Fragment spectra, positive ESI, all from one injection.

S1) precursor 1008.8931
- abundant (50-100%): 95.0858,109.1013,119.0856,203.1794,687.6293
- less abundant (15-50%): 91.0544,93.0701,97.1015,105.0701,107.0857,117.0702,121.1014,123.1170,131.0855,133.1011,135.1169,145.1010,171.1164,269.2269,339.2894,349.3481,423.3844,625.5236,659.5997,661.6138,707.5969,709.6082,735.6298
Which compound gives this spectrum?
triacylglycerol; TG 62:6; C65H114O6; [M+NH4]+. Elutes at 72.2 min.
Assigned peaks: 735.6298: C49H83O4+; 707.5969: C47H79O4+; 687.6293: C45H83O4+; 661.6138: C43H81O4+; 659.5997: C43H79O4+; 423.3844: C27H51O3+; 349.3481: C24H45O+; 339.2894: C21H39O3+; 269.2269: C20H29+; 203.1794: C15H23+; 171.1164: C13H15+; 145.1010: C11H13+; 135.1169: C10H15+; 133.1011: C10H13+; 131.0855: C10H11+; 123.1170: C9H15+; 121.1014: C9H13+; 119.0856: C9H11+; 117.0702: C9H9+; 109.1013: C8H13+; 107.0857: C8H11+; 105.0701: C8H9+; 97.1015: C7H13+; 95.0858: C7H11+; 93.0701: C7H9+; 91.0544: C7H7+

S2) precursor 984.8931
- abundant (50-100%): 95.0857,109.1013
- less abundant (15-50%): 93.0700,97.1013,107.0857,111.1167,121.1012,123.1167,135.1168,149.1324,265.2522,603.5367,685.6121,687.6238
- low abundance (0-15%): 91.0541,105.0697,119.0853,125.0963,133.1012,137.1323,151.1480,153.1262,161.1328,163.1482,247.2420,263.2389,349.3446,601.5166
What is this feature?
triacylglycerol; TG 60:4; C63H114O6; [M+NH4]+. Elutes at 72.3 min.
Assigned peaks: 685.6121: C45H81O4+; 603.5367: C39H71O4+; 265.2522: C18H33O+; 247.2420: C18H31+; 163.1482: C12H19+; 161.1328: C12H17+; 151.1480: C11H19+; 149.1324: C11H17+; 137.1323: C10H17+; 135.1168: C10H15+; 133.1012: C10H13+; 125.0963: C8H13O+; 123.1167: C9H15+; 121.1012: C9H13+; 119.0853: C9H11+; 111.1167: C8H15+; 109.1013: C8H13+; 107.0857: C8H11+; 105.0697: C8H9+; 97.1013: C7H13+; 95.0857: C7H11+; 93.0700: C7H9+; 91.0541: C7H7+

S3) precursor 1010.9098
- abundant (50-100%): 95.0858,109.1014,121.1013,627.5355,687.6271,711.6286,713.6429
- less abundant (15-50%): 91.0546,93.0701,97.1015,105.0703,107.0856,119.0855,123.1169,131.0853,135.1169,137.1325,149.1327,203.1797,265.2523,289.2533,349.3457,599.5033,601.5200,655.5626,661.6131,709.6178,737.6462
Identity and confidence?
Level 3: TG 62:5 | C65H116O6 | [M+NH4]+. Elutes at 72.6 min.
Assigned peaks: 737.6462: C49H85O4+; 713.6429: C47H85O4+; 711.6286: C47H83O4+; 687.6271: C45H83O4+; 661.6131: C43H81O4+; 627.5355: C41H71O4+; 601.5200: C39H69O4+; 599.5033: C39H67O4+; 349.3457: C24H45O+; 289.2533: C20H33O+; 265.2523: C18H33O+; 203.1797: C15H23+; 149.1327: C11H17+; 137.1325: C10H17+; 135.1169: C10H15+; 131.0853: C10H11+; 123.1169: C9H15+; 121.1013: C9H13+; 119.0855: C9H11+; 109.1014: C8H13+; 107.0856: C8H11+; 105.0703: C8H9+; 97.1015: C7H13+; 95.0858: C7H11+; 93.0701: C7H9+; 91.0546: C7H7+

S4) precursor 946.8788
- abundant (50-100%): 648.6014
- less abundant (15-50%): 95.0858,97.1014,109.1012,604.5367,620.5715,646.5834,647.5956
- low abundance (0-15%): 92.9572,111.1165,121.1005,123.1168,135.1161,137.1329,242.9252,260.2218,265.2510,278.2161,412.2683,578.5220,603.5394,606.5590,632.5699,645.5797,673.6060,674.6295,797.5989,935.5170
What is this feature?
[M+NH4]+ of TG 57:2, C60H112O6 (rule-based lipid annotation). Elutes at 72.7 min.
Assigned peaks: 674.6295: C40H84NO6+; 647.5956: C42H79O4+; 645.5797: C42H77O4+; 412.2683: C22H38NO6+; 260.2218: C14H30NO3+; 137.1329: C10H17+; 135.1161: C10H15+; 123.1168: C9H15+; 121.1005: C9H13+; 111.1165: C8H15+; 109.1012: C8H13+; 97.1014: C7H13+; 95.0858: C7H11+

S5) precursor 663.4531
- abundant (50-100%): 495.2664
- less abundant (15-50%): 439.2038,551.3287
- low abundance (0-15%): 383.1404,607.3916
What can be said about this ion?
Level 2: Tris(2,4-di-tert-butylphenyl)phosphate | C42H63O4P | [M+H]+ | c1(OP(=O)(Oc2ccc(C(C)(C)C)cc2C(C)(C)C)Oc2ccc(C(C)(C)C)cc2C(C)(C)C)ccc(C(C)(C)C)cc1C(C)(C)C. Elutes at 72.7 min.
Assigned peaks: 607.3916: C38H56O4P+; 551.3287: C34H48O4P+; 495.2664: C30H40O4P+; 439.2038: C26H32O4P+; 383.1404: C22H24O4P+

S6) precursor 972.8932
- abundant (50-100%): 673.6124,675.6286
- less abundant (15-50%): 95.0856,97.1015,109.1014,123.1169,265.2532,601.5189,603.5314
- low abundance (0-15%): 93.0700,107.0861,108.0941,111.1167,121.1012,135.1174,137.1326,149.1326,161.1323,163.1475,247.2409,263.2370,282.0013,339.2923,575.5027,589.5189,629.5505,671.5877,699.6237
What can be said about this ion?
Level 3: TG 59:3 | C62H114O6 | [M+NH4]+. Elutes at 72.8 min.
Assigned peaks: 675.6286: C44H83O4+; 673.6124: C44H81O4+; 629.5505: C41H73O4+; 601.5189: C39H69O4+; 589.5189: C38H69O4+; 575.5027: C37H67O4+; 265.2532: C18H33O+; 263.2370: C18H31O+; 163.1475: C12H19+; 161.1323: C12H17+; 149.1326: C11H17+; 137.1326: C10H17+; 135.1174: C10H15+; 123.1169: C9H15+; 121.1012: C9H13+; 111.1167: C8H15+; 109.1014: C8H13+; 107.0861: C8H11+; 97.1015: C7H13+; 95.0856: C7H11+; 93.0700: C7H9+

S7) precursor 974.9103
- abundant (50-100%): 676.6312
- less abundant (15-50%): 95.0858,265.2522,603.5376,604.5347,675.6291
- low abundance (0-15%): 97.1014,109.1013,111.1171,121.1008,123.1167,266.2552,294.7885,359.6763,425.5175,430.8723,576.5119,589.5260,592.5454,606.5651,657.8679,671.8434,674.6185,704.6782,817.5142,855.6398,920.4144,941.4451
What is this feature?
[M+NH4]+ of TG 59:2, C62H116O6 (rule-based lipid annotation). Elutes at 73.2 min.
Assigned peaks: 675.6291: C44H83O4+; 674.6185: C44H82O4+•; 603.5376: C39H71O4+; 576.5119: C37H68O4+•; 265.2522: C18H33O+; 123.1167: C9H15+; 121.1008: C9H13+; 111.1171: C8H15+; 109.1013: C8H13+; 97.1014: C7H13+; 95.0858: C7H11+

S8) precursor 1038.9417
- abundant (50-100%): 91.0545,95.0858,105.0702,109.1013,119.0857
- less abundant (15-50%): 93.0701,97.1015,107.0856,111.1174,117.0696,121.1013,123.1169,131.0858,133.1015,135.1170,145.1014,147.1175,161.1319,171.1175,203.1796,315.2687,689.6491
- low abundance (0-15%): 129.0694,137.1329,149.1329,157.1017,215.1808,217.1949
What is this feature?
Tentative composition C67H124NO6+. Elutes at 73.3 min.
Assigned peaks: 689.6491: C48H83NO+•; 315.2687: C22H35O+; 217.1949: C16H25+; 203.1796: C15H23+; 171.1175: C13H15+; 161.1319: C12H17+; 157.1017: C12H13+; 149.1329: C11H17+; 147.1175: C11H15+; 145.1014: C11H13+; 137.1329: C10H17+; 135.1170: C10H15+; 133.1015: C10H13+; 131.0858: C10H11+; 129.0694: C10H9+; 123.1169: C9H15+; 121.1013: C9H13+; 119.0857: C9H11+; 117.0696: C9H9+; 111.1174: C8H15+; 109.1013: C8H13+; 107.0856: C8H11+; 105.0702: C8H9+; 97.1015: C7H13+; 95.0858: C7H11+; 93.0701: C7H9+; 91.0545: C7H7+

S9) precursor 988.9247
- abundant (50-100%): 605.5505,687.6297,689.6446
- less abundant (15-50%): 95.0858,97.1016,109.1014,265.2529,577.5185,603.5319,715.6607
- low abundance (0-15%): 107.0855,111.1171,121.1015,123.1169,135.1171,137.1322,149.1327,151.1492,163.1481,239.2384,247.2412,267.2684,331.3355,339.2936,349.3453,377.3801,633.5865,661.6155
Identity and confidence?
Level 3: TG 60:2 | C63H118O6 | [M+NH4]+. Only the total of carbons and double bonds is known. Elutes at 73.4 min.
Assigned peaks: 715.6607: C47H87O4+; 689.6446: C45H85O4+; 687.6297: C45H83O4+; 661.6155: C43H81O4+; 605.5505: C39H73O4+; 577.5185: C37H69O4+; 349.3453: C24H45O+; 331.3355: C24H43+; 265.2529: C18H33O+; 247.2412: C18H31+; 151.1492: C11H19+; 149.1327: C11H17+; 137.1322: C10H17+; 135.1171: C10H15+; 123.1169: C9H15+; 121.1015: C9H13+; 111.1171: C8H15+; 109.1014: C8H13+; 97.1016: C7H13+; 95.0858: C7H11+

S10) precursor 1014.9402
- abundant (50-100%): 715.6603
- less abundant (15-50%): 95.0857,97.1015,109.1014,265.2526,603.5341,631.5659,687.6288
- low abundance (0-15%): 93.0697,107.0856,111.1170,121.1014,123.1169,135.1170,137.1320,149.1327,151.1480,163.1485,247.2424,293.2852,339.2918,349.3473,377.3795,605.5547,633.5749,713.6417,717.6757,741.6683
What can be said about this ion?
Lipid: TG 62:3 (C65H120O6, [M+NH4]+). Elutes at 73.5 min.
Assigned peaks: 717.6757: C47H89O4+; 715.6603: C47H87O4+; 687.6288: C45H83O4+; 631.5659: C41H75O4+; 603.5341: C39H71O4+; 377.3795: C26H49O+; 349.3473: C24H45O+; 293.2852: C20H37O+; 265.2526: C18H33O+; 247.2424: C18H31+; 149.1327: C11H17+; 137.1320: C10H17+; 135.1170: C10H15+; 123.1169: C9H15+; 121.1014: C9H13+; 111.1170: C8H15+; 109.1014: C8H13+; 107.0856: C8H11+; 97.1015: C7H13+; 95.0857: C7H11+; 93.0697: C7H9+

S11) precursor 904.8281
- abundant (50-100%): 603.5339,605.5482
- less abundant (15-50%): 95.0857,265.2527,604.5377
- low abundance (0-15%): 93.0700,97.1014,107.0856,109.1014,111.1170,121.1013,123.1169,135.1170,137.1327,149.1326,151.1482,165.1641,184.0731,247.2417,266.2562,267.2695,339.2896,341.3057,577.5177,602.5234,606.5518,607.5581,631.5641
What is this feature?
Lipid: TG 54:2 (C57H106O6, [M+NH4]+). Elutes at 73.6 min.
Assigned peaks: 631.5641: C41H75O4+; 603.5339: C39H71O4+; 577.5177: C37H69O4+; 265.2527: C18H33O+; 247.2417: C18H31+; 149.1326: C11H17+; 135.1170: C10H15+; 123.1169: C9H15+; 121.1013: C9H13+; 111.1170: C8H15+; 109.1014: C8H13+; 97.1014: C7H13+; 95.0857: C7H11+

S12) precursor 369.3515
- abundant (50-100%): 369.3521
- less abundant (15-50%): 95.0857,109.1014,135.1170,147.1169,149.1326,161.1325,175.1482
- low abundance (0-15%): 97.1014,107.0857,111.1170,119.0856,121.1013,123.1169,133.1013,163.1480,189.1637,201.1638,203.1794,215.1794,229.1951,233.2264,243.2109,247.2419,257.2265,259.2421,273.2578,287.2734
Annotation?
The ion is C27H45+. Likely class: Steroids and steroid derivatives. Estimated probability 1.00. Elutes at 73.8 min.
Assigned peaks: 369.3521: C27H45+ (precursor); 287.2734: C21H35+; 273.2578: C20H33+; 259.2421: C19H31+; 257.2265: C19H29+; 247.2419: C18H31+; 243.2109: C18H27+; 233.2264: C17H29+; 229.1951: C17H25+; 215.1794: C16H23+; 203.1794: C15H23+; 201.1638: C15H21+; 189.1637: C14H21+; 175.1482: C13H19+; 163.1480: C12H19+; 161.1325: C12H17+; 149.1326: C11H17+; 147.1169: C11H15+; 135.1170: C10H15+; 133.1013: C10H13+; 123.1169: C9H15+; 121.1013: C9H13+; 119.0856: C9H11+; 111.1170: C8H15+; 109.1014: C8H13+; 107.0857: C8H11+; 97.1014: C7H13+; 95.0857: C7H11+

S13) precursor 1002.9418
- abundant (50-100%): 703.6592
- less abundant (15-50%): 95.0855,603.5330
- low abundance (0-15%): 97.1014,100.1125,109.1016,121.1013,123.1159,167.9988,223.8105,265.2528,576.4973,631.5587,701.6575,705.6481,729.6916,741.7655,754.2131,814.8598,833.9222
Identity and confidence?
[M+NH4]+ of TG 61:2, C64H120O6 (rule-based lipid annotation). Only the total of carbons and double bonds is known. Elutes at 73.8 min.
Assigned peaks: 703.6592: C46H87O4+; 603.5330: C39H71O4+; 576.4973: C36H66NO4+; 265.2528: C18H33O+; 123.1159: C9H15+; 121.1013: C9H13+; 109.1016: C8H13+; 100.1125: C6H14N+; 97.1014: C7H13+; 95.0855: C7H11+

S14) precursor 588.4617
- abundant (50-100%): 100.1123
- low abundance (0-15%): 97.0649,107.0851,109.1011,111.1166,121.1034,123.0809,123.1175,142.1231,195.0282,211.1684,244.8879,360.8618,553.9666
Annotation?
The ion is best explained as C36H62NO5+. Elutes at 73.9 min.
Assigned peaks: 123.1175: C9H15+; 123.0809: C8H11O+; 109.1011: C8H13+; 107.0851: C8H11+; 97.0649: C6H9O+

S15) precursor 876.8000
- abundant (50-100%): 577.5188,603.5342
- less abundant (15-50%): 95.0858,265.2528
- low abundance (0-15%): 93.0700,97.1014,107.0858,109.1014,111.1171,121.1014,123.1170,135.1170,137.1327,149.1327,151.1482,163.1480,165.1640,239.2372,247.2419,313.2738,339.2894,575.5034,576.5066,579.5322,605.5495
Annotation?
[M+NH4]+ of TG 52:2, C55H102O6 (rule-based lipid annotation). Elutes at 74.1 min.
Assigned peaks: 603.5342: C39H71O4+; 577.5188: C37H69O4+; 575.5034: C37H67O4+; 265.2528: C18H33O+; 247.2419: C18H31+; 239.2372: C16H31O+; 149.1327: C11H17+; 135.1170: C10H15+; 123.1170: C9H15+; 121.1014: C9H13+; 111.1171: C8H15+; 109.1014: C8H13+; 97.1014: C7H13+; 95.0858: C7H11+

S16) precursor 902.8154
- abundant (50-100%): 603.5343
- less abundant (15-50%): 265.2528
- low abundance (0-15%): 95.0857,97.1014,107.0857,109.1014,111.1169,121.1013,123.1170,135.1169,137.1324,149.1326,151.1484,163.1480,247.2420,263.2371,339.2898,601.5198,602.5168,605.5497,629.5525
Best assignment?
Lipid: TG 54:3 (C57H104O6, [M+NH4]+). Elutes at 74.1 min.
Assigned peaks: 605.5497: C39H73O4+; 603.5343: C39H71O4+; 601.5198: C39H69O4+; 339.2898: C21H39O3+; 265.2528: C18H33O+; 247.2420: C18H31+; 149.1326: C11H17+; 135.1169: C10H15+; 123.1170: C9H15+; 121.1013: C9H13+; 111.1169: C8H15+; 109.1014: C8H13+; 97.1014: C7H13+; 95.0857: C7H11+

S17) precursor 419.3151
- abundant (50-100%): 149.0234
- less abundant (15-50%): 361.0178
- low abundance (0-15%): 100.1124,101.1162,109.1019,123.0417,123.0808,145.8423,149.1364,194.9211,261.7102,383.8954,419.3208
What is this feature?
Likely formula C26H42O4 ([M+H]+, ion C26H43O4+). Likely class: Benzene and substituted derivatives. Estimated probability 0.96. Elutes at 74.2 min.
Assigned peaks: 419.3208: C26H43O4+ (precursor); 149.0234: C8H5O3+; 109.1019: C8H13+
Possible structures for C26H42O4 [M+H]+ (probability): Diisononyl phthalate, CC(C)CCCCCCOC(=O)c1ccccc1C(=O)OCCCCCCC(C)C (0.30); Octyl decyl phthalate, CCCCCCCCCCOC(=O)c1ccccc1C(=O)OCCCCCCCC (0.04); Dinonyl phthalate, CCCCCCCCCOC(=O)c1ccccc1C(=O)OCCCCCCCCC (0.03); none of these (0.63)

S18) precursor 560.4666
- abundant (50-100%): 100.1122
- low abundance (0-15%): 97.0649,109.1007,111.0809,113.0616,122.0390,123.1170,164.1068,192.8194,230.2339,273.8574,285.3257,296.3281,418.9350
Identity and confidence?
The ion is C35H62NO4+. Estimated probability 0.92. Elutes at 74.2 min.
Assigned peaks: 123.1170: C9H15+; 109.1007: C8H13+; 100.1122: C6H14N+

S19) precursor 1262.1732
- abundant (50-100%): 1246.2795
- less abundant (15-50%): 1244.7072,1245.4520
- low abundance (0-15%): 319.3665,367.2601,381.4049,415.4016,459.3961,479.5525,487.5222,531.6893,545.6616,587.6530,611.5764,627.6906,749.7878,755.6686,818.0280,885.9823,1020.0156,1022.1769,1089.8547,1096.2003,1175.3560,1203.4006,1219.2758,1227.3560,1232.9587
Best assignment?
No annotation. Elutes at 74.4 min.

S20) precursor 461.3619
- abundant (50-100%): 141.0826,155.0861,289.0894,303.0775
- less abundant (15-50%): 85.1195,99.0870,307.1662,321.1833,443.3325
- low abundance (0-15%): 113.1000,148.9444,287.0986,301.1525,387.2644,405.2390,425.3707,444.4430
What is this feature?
No annotation. Elutes at 74.6 min.

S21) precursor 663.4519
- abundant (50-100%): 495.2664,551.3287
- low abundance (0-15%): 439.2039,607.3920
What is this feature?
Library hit: Tris(2,4-di-tert-butylphenyl)phosphate; C42H63O4P; [M+H]+; CC(C)(C)c1ccc(OP(=O)(Oc2ccc(C(C)(C)C)cc2C(C)(C)C)Oc2ccc(C(C)(C)C)cc2C(C)(C)C)c(C(C)(C)C)c1. Class: Organic acids and derivatives > Organic phosphoric acids and derivatives. Elutes at 74.8 min.
Assigned peaks: 607.3920: C38H56O4P+; 551.3287: C34H48O4P+; 495.2664: C30H40O4P+; 439.2039: C26H32O4P+

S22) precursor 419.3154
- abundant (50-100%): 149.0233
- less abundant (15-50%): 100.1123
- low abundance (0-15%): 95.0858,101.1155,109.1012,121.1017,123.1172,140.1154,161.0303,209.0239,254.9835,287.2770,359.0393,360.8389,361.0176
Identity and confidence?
Likely formula C26H42O4 ([M+H]+, ion C26H43O4+). Estimated probability 0.96. Elutes at 75.3 min.
Assigned peaks: 149.0233: C8H5O3+; 123.1172: C9H15+; 121.1017: C9H13+
Possible structures for C26H42O4 [M+H]+ (probability): Diisononyl phthalate, CC(C)CCCCCCOC(=O)c1ccccc1C(=O)OCCCCCCC(C)C (0.30); Octyl decyl phthalate, CCCCCCCCCCOC(=O)c1ccccc1C(=O)OCCCCCCCC (0.04); Dinonyl phthalate, CCCCCCCCCOC(=O)c1ccccc1C(=O)OCCCCCCCCC (0.03); none of these (0.63)

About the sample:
Organism: Mus musculus
Instrument: LTQ Orbitrap Velos Pro
Study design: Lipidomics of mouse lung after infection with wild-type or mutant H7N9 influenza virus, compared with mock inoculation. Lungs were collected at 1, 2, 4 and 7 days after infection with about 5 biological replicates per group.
Sample metadata: material: lung; method: lipidomics LC-MS/MS positive mode, LTQ Orbitrap Velos Pro; time: 4 days
Dataset: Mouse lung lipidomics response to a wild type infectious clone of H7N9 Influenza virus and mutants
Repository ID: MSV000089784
